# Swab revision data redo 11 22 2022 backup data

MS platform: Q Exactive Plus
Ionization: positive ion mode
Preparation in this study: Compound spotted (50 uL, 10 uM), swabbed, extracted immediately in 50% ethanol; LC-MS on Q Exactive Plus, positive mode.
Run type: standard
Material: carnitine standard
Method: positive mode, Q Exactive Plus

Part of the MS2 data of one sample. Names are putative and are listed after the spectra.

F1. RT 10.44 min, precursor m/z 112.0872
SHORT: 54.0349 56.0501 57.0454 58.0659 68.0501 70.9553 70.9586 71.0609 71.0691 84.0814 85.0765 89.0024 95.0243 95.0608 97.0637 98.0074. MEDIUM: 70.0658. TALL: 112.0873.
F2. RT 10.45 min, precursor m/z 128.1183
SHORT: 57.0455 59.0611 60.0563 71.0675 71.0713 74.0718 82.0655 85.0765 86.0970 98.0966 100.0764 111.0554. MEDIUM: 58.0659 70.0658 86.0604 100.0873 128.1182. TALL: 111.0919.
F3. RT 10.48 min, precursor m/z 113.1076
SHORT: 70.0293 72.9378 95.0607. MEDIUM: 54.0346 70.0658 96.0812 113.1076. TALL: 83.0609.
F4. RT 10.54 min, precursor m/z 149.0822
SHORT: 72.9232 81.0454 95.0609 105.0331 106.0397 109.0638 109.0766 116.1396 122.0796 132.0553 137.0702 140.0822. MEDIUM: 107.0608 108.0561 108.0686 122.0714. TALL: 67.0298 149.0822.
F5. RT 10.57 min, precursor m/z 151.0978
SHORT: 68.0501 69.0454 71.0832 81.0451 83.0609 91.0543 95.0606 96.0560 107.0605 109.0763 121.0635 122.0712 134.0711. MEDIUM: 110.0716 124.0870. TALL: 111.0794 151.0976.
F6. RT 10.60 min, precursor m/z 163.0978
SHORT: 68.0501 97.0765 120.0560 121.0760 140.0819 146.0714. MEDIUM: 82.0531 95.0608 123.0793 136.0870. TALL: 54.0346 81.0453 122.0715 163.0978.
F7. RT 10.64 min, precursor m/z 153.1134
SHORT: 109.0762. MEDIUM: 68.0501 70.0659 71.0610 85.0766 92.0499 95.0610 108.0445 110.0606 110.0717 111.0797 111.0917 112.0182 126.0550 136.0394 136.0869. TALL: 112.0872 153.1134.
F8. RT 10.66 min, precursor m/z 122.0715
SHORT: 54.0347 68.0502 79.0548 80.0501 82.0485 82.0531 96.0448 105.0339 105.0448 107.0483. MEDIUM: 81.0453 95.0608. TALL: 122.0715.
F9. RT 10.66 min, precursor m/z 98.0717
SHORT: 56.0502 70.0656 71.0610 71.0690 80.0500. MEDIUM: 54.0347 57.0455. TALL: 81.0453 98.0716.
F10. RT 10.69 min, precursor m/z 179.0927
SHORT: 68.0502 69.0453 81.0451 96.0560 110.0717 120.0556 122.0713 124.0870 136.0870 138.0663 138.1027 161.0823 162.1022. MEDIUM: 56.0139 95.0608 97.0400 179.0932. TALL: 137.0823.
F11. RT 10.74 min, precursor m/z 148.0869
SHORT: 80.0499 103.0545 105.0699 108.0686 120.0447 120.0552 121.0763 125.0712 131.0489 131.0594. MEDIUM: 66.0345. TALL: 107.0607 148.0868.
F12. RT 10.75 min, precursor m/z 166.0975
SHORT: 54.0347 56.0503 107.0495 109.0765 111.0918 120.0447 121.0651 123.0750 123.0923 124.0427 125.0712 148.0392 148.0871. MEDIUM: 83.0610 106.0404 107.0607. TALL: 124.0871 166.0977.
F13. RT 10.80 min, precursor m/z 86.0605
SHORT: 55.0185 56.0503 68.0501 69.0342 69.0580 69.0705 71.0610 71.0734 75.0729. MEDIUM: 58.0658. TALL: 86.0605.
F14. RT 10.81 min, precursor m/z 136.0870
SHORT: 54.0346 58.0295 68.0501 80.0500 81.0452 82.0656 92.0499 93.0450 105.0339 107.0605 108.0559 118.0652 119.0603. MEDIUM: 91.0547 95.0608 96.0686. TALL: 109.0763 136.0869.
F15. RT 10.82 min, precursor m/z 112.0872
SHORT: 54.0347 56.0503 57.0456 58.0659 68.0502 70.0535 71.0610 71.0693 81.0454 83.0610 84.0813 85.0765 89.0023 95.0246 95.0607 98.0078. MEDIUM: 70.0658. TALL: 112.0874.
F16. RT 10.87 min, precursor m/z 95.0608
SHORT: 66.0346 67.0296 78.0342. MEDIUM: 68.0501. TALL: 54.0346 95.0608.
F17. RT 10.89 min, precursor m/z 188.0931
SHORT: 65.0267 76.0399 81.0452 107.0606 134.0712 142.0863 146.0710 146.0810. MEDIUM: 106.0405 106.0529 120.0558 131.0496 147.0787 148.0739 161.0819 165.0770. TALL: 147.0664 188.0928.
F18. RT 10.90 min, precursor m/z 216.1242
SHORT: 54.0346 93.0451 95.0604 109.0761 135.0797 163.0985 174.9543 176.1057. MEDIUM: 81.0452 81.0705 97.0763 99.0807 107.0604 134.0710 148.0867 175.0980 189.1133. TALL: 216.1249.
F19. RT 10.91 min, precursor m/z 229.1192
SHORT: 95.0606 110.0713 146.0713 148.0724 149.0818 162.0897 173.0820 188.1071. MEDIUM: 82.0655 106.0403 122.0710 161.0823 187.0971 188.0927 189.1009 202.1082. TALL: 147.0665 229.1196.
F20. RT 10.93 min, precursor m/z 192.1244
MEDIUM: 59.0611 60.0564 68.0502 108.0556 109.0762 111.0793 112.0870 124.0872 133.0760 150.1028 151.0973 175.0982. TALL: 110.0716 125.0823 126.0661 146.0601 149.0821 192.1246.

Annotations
F1 (112.0872): Ion C5H10N3+, likely [M+H]+ of C5H9N3; structure open.
F2 (128.1183): The ion is C6H14N3+.
Candidates for C6H13N3 [M+H]+, with the chance of each: 10% 3-(3-aminopropylamino)propanenitrile, N#CCCNCCCN; 6% (2-methyl-1,4,5,6-tetrahydropyrimidin-6-yl)methanamine, CC1=NCCC(CN)N1; 84% other
F3 (113.1076): Ion C6H13N2+, likely [M+H]+ of C6H12N2; structure open.
F4 (149.0822): The ion is C7H9N4+.
F5 (151.0978): The ion is C7H11N4+.
F6 (163.0978): The ion is C8H11N4+.
F7 (153.1134): The ion is C7H13N4+.
F8 (122.0715): The ion is C6H8N3+.
F9 (98.0717): The ion is C4H8N3+.
F10 (179.0927): The ion is C8H11N4O+.
F11 (148.0869): The ion is C8H10N3+.
F12 (166.0975): Ion C8H12N3O+, likely [M+H]+ of C8H11N3O; structure open.
F13 (86.0605): Ion C4H8NO+, likely [M+H]+ of C4H7NO; structure open.
F14 (136.0870): The ion is C7H10N3+.
F15 (112.0872): The ion is C5H10N3+.
F16 (95.0608): The ion is C5H7N2+. Co-elutes with F14, which gives this ion as a fragment: possibly formed in the source.
F17 (188.0931): The ion is C9H10N5+.
F18 (216.1242): The ion is C11H14N5+.
F19 (229.1192): The ion is C11H13N6+. This ion alone may not settle the call.
F20 (192.1244): The ion is C9H14N5+.
